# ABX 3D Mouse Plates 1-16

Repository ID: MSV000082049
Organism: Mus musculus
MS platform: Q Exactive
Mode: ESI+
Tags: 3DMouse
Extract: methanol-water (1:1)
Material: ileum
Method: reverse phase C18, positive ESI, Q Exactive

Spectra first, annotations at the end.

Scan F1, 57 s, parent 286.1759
56.0500 15
60.0449 17
70.0654 999 C4H8N+
72.0810 290 C4H10N+
74.0602 24
84.0446 46 C4H6NO+
84.0810 116 C5H10N+
86.0965 321 C5H12N+
87.0552 12
88.0395 15
99.0552 16
102.0550 18
110.0711 76 C5H8N3+ loss of C8H16O4
116.0706 39
126.0910 12
127.0866 212 C6H11N2O+ loss of C7H13NO3
129.1021 46
130.0507 12
132.1019 14
141.0657 50 C6H9N2O2+ loss of C7H15NO2
141.1028 14
143.1174 25
147.1129 20
155.0813 179 C7H11N2O2+ loss of C6H13NO2
157.1327 13
159.0762 44 C6H11N2O3+ loss of C7H13NO
160.8448 11
169.0969 23
169.1344 12
173.0921 16
187.0710 45 C7H11N2O4+ loss of C6H13N
197.1287 16
201.0859 15
229.1541 43 C11H21N2O3+ loss of C2H3NO
240.1338 20
286.1766 75 C13H24N3O4+ (precursor)
Scan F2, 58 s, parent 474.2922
70.0654 151 C4H8N+
72.0811 174 C4H10N+
74.0603 513 C3H8NO+
84.0444 71 C4H6NO+
84.0808 354 C5H10N+
86.0601 20
86.0965 999 C5H12N+
87.0998 21
101.0710 67 C4H9N2O+
101.1072 20
114.0551 23
126.0914 20
129.0657 38
129.1022 377
130.0863 251 C6H12NO2+
143.1180 21
147.0765 46 C5H11N2O3+
147.1128 336 C6H15N2O2+
169.0970 50 C8H13N2O2+
183.1125 37
187.1079 54 C8H15N2O3+
187.1442 210 C9H19N2O2+
197.0920 131 C9H13N2O3+
201.1235 50 C9H17N2O3+
215.1029 289 C9H15N2O4+
215.1389 62 C10H19N2O3+
228.1346 37
229.1188 51 C10H17N2O4+
242.1866 22
260.1966 121 C12H26N3O3+
282.1812 94 C14H24N3O3+ loss of C7H16N2O4
310.1752 55 C15H24N3O4+ loss of C6H16N2O3
345.1313 37
361.2451 22
456.2820 45 C21H38N5O6+ loss of H2O
474.2909 426 C21H40N5O7+ (precursor)
Scan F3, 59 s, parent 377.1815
70.0654 180 C4H8N+
72.0810 219 C4H10N+
84.0444 55 C4H6NO+
84.0809 61 C5H10N+
86.0964 151 C5H12N+
88.0395 27
102.0548 52 C4H8NO2+
110.0714 63 C5H8N3+
116.0704 29
120.0807 459 C8H10N+
129.1020 55
131.0494 28
136.0762 41 C8H10NO+
141.0659 48 C6H9N2O2+
144.0807 190 C10H10N+
146.0961 52 C10H12N+
158.0963 31
167.0815 39
171.0913 38
172.0758 32
181.0606 31
186.0919 27
199.0865 999 C12H11N2O+ loss of C6H14N2O4
200.0901 59
201.1234 88 C9H17N2O3+ loss of C9H8N2O2
213.0872 52 C9H13N2O4+ loss of C9H12N2O
217.0818 32
227.0815 486 C13H11N2O2+ loss of C5H14N2O3
228.0853 29
229.1179 49 C10H17N2O4+ loss of C8H8N2O
233.1284 35
260.1382 107
270.1236 246 C15H16N3O2+ loss of C3H9NO3
288.1338 67 C15H18N3O3+ loss of C3H7NO2
298.1183 80 C16H16N3O3+ loss of C2H9NO2
316.1287 226 C16H18N3O4+ loss of C2H7NO
Scan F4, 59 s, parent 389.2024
60.0448 105 C2H6NO+
70.0654 171 C4H8N+
72.0810 286 C4H10N+
84.0445 419 C4H6NO+
84.0809 245 C5H10N+
86.0965 999 C5H12N+
101.0708 82 C4H9N2O+
102.0549 263 C4H8NO2+
110.0713 73 C5H8N3+
129.0659 192 C5H9N2O2+
129.1021 217
130.0500 54 C5H8NO3+
130.0862 124 C6H12NO2+
132.1019 488 C6H14NO2+
141.0660 47 C6H9N2O2+
143.1179 82 C7H15N2O+
147.0767 82 C5H11N2O3+
147.1128 198 C6H15N2O2+
159.0765 90 C6H11N2O3+
167.0812 58 C8H11N2O2+
173.0924 67 C7H13N2O3+
185.1651 67 C10H21N2O+
187.0709 81 C7H11N2O4+
195.0763 110 C9H11N2O3+ loss of C7H18N2O4
197.1285 106 C10H17N2O2+ loss of C6H12N2O5
201.1226 66 C9H17N2O3+ loss of C7H12N2O4
203.1391 60 C9H19N2O3+ loss of C7H10N2O4
212.1030 102 C9H14N3O3+ loss of C7H15NO4
213.0874 88 C9H13N2O4+ loss of C7H16N2O3
215.1392 60 C10H19N2O3+ loss of C6H10N2O4
231.0981 52 C9H15N2O5+ loss of C7H14N2O2
240.0982 62 C10H14N3O4+ loss of C6H15NO3
241.0819 139 C10H13N2O5+ loss of C6H16N2O2
243.1339 113 C11H19N2O4+ loss of C5H10N2O3
258.1079 66 C10H16N3O5+ loss of C6H13NO2
371.1920 53 C16H27N4O6+ loss of H2O
Scan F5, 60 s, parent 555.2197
70.0654 166 C4H8N+
72.0811 24 C4H10N+
83.0323 23
84.0807 27 C5H10N+
86.0964 54 C5H12N+
110.0713 258 C5H8N3+
120.0804 36 C8H10N+
129.1024 43
136.0612 39
186.1378 24
209.0898 56 C8H14N2NaO3+
210.0848 102 C7H13N3NaO3+
238.0792 33
249.1210 34 C11H18N2NaO3+
256.0919 35
309.1157 215
334.1492 39
340.1306 101 C13H23N3NaO4S+
353.1442 168
363.1258 38
378.1719 43
380.1531 290
407.1533 39 C16H24N4NaO7+ loss of C5H12N2OS
424.1811 506
492.5143 28
511.1922 31
538.1844 30
542.6822 32
555.2195 999 C21H36N6NaO8S+ (precursor)
Scan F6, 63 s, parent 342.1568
60.0447 20
70.0654 456 C4H8N+
72.0810 171 C4H10N+
74.0604 21
84.0447 88 C4H6NO+
84.0809 126 C5H10N+
86.0965 328 C5H12N+
87.0551 18
110.0713 670 C5H8N3+
111.0748 16
116.0701 24
120.0804 40
122.0710 17
129.1020 121
130.0651 20
130.0858 24
138.0659 20
147.1125 16
156.0768 999 C6H10N3O2+ loss of C11H10N2O
157.1332 17
159.0917 212 C10H11N2+ loss of C7H9N3O3
170.0598 231 C11H8NO+ loss of C6H12N4O2
173.0908 32
175.1187 22
195.0874 21
196.0715 56 C8H10N3O3+ loss of C9H10N2
207.1132 42 C11H15N2O2+ loss of C6H5N3O
211.1045 16
212.1030 23
224.1185 50 C14H14N3+ loss of C3H6N2O3
243.1087 24
244.1650 21
307.1169 20
324.1442 95 C17H18N5O2+ loss of H2O
325.1284 217 C17H17N4O3+ loss of NH3
342.1522 121 C17H20N5O3+ (precursor)
Scan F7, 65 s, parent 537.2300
70.0654 60 C4H8N+
72.0809 22
81.0058 13
84.0444 24
84.0808 128 C5H10N+
86.0965 109 C5H12N+
101.0707 41 C4H9N2O+
102.0549 20
110.0712 43 C5H8N3+
120.0807 999 C8H10N+
121.0842 56
129.0658 90 C5H9N2O2+
129.1024 131
130.0868 13
134.0446 70 C4H8NO4+
136.0760 24
147.1126 20
155.0808 23
177.1018 49 C10H13N2O+
191.0658 71 C6H11N2O5+
191.1177 54 C11H15N2O+
203.1184 15
205.0977 47 C11H13N2O2+
219.1124 45 C12H15N2O2+
231.1138 43 C13H15N2O2+
251.1485 10
262.1035 61 C9H16N3O6+
276.1335 179 C14H18N3O3+
319.1753 47
347.1705 42
Scan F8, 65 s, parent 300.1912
55.0547 12
60.0448 54 C2H6NO+
70.0654 999 C4H8N+
71.0686 10
72.0810 375 C4H10N+
74.0603 12
84.0445 32
84.0807 107 C5H10N+
86.0965 395 C5H12N+
87.0553 42 C3H7N2O+
88.0393 12
102.0548 17
110.0710 58 C5H8N3+ loss of C9H18O4
116.0706 12
128.1069 34
129.1024 46
130.0861 14
132.1018 47 C6H14NO2+ loss of C8H12N2O2
141.0660 25
141.1022 369 C7H13N2O+ loss of C7H13NO3
143.1179 13
155.0816 10
157.1337 12
159.0768 13
159.1125 11
169.0971 252 C8H13N2O2+ loss of C6H13NO2
173.1284 677 C8H17N2O2+ loss of C6H9NO2
174.1319 11
183.1122 15
183.1494 11
187.1075 23
201.1234 201 C9H17N2O3+ loss of C5H9NO
203.1388 53 C9H19N2O3+ loss of C5H7NO
229.1544 117 C11H21N2O3+ loss of C3H5NO
254.1497 10
300.1909 72 C14H26N3O4+ (precursor)
Scan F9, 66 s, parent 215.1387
69.0700 10
70.0654 999 C4H8N+ loss of C6H11NO3
71.0688 14
72.0810 112 C4H10N+ loss of C6H9NO3
74.0603 12
84.0445 14
84.0808 31
86.0965 83 C5H12N+ loss of C5H7NO3
87.0999 12
88.0393 12
101.0710 13
127.0867 20
142.0862 24
144.0811 11
169.1342 20
170.0596 14
187.1077 38
187.1438 12
215.1391 174 C10H19N2O3+ (precursor)
Scan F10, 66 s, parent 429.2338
70.0654 850 C4H8N+
71.0687 16
72.0810 189 C4H10N+
84.0445 12
84.0808 32
86.0965 106 C5H12N+
129.1021 42
130.0500 14
143.1180 28
147.0765 35
147.1127 24
169.0972 47 C8H13N2O2+
169.1335 34
171.1128 20
185.0921 41 C8H13N2O3+
187.1077 55 C8H15N2O3+
213.0866 15
215.1039 37
215.1391 999 C10H19N2O3+
216.1424 51
330.1672 26
Scan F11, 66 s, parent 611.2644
70.0655 126 C4H8N+
86.0963 65 C5H12N+
101.0710 91 C4H9N2O+
110.0714 279 C5H8N3+
120.0809 88 C8H10N+
136.0758 76 C8H10NO+
170.0430 71
251.7416 60
252.0960 268 C9H15N3NaO4+
280.0898 384
323.1320 102
354.1664 103
369.1385 360
400.7335 67
411.3016 57
436.2156 124
444.9673 62
482.2263 100
549.5231 62
611.2636 999 C24H40N6NaO11+ (precursor)
Scan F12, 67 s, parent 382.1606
56.0498 37
60.0449 329 C2H6NO+
70.0653 373 C4H8N+
72.0810 319 C4H10N+
74.0603 183 C3H8NO+
84.0445 197 C4H6NO+
84.0808 179 C5H10N+
86.0965 427 C5H12N+
87.0553 114 C3H7N2O+
88.0394 51 C3H6NO2+
101.0710 42 C4H9N2O+
102.0548 183 C4H8NO2+
110.0712 713 C5H8N3+
120.0808 714 C8H10N+
126.0548 436 C6H8NO2+
129.1021 134
136.0757 155 C8H10NO+
144.0655 148 C6H10NO3+
153.0656 34
154.0496 410 C7H8NO3+
156.0767 263 C6H10N3O2+
166.0864 397 C9H12NO2+
169.0975 40
171.0763 372 C7H11N2O3+
172.0595 35
173.1286 183 C8H17N2O2+
178.1342 116 C10H16N3+
189.0869 999 C7H13N2O4+ loss of C10H11NO3
201.1235 41 C9H17N2O3+ loss of C8H7NO4
217.0822 539 C8H13N2O5+ loss of C9H11NO2
223.1549 262
237.1237 171 C12H17N2O3+ loss of C5H7NO4
251.1497 237
270.1066 38
282.1419 105
324.1905 39

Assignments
F1 (286.1759): C13H24N3O4+; most likely C13H23N3O4 as [M+H]+. No structure assigned.
Candidates for C13H23N3O4 [M+H]+, with the chance of each: Gly-Pro-Ile, CCC(C)C(NC(=O)C1CCCN1C(=O)CN)C(=O)O: 0.16 | Gly-Pro-Leu, CC(C)CC(NC(=O)C1CCCN1C(=O)CN)C(=O)O: 0.10 | something else: 0.74
F2 (474.2922): C21H40N5O7+; most likely C21H39N5O7 as [M+H]+. No structure assigned.
F3 (377.1815): The ion is C18H25N4O5+. Another ion of the same compound would help confirm this.
F4 (389.2024): C16H29N4O7+; most likely C16H28N4O7 as [M+H]+. No structure assigned.
Candidates for C16H28N4O7 [M+H]+, with the chance of each: Gln-Glu-Ile, CCC(C)C(NC(=O)C(CCC(=O)O)NC(=O)C(N)CCC(N)=O)C(=O)O: 0.06 | Glu-Gln-Ile, CCC(C)C(NC(=O)C(CCC(N)=O)NC(=O)C(N)CCC(=O)O)C(=O)O: 0.04 | something else: 0.90
F5 (555.2197): C21H36N6NaO8S+; most likely C21H36N6O8S as [M+Na]+. No structure assigned. Likely class: Polypeptides.
Candidates for C21H36N6O8S [M+Na]+, with the chance of each: CSCCC(NC(=O)C(C)NC(=O)C1CCCN1C(=O)C(NC(=O)C(N)CC(N)=O)C(C)O)C(=O)O (in silico): 0.14 | something else: 0.86
F6 (342.1568): The ion is C17H20N5O3+. Likely class: Carboxylic acids and derivatives.
F7 (537.2300): C23H33N6O9+; most likely C23H32N6O9 as [M+H]+. No structure assigned.
F8 (300.1912): The ion is C14H26N3O4+. Another ion of the same compound would help confirm this.
F9 (215.1387): The ion is C10H19N2O3+. Likely class: Carboxylic acids and derivatives. May be an in-source fragment.
F10 (429.2338): C19H33N4O7+; most likely C19H32N4O7 as [M+H]+. No structure assigned.
Candidates for C19H32N4O7 [M+H]+, with the chance of each: CC(C)C(N)C(=O)NC(CC(=O)O)C(=O)N1CCCC1C(=O)NC(C(=O)O)C(C)C (in silico): 0.22 | something else: 0.78
F11 (611.2644): C24H40N6NaO11+; most likely C24H40N6O11 as [M+Na]+. No structure assigned. Likely class: Polypeptides.
F12 (382.1606): C17H24N3O7+; most likely C17H23N3O7 as [M+H]+. No structure assigned.
Candidates for C17H23N3O7 [M+H]+, with the chance of each: Asp-Thr-Phe, CC(O)C(NC(=O)C(N)CC(=O)O)C(=O)NC(Cc1ccccc1)C(=O)O: 0.09 | Ser-Glu-Phe, NC(CO)C(=O)NC(CCC(=O)O)C(=O)NC(Cc1ccccc1)C(=O)O: 0.07 | Glu-Ser-Phe, NC(CCC(=O)O)C(=O)NC(CO)C(=O)NC(Cc1ccccc1)C(=O)O: 0.04 | something else: 0.80
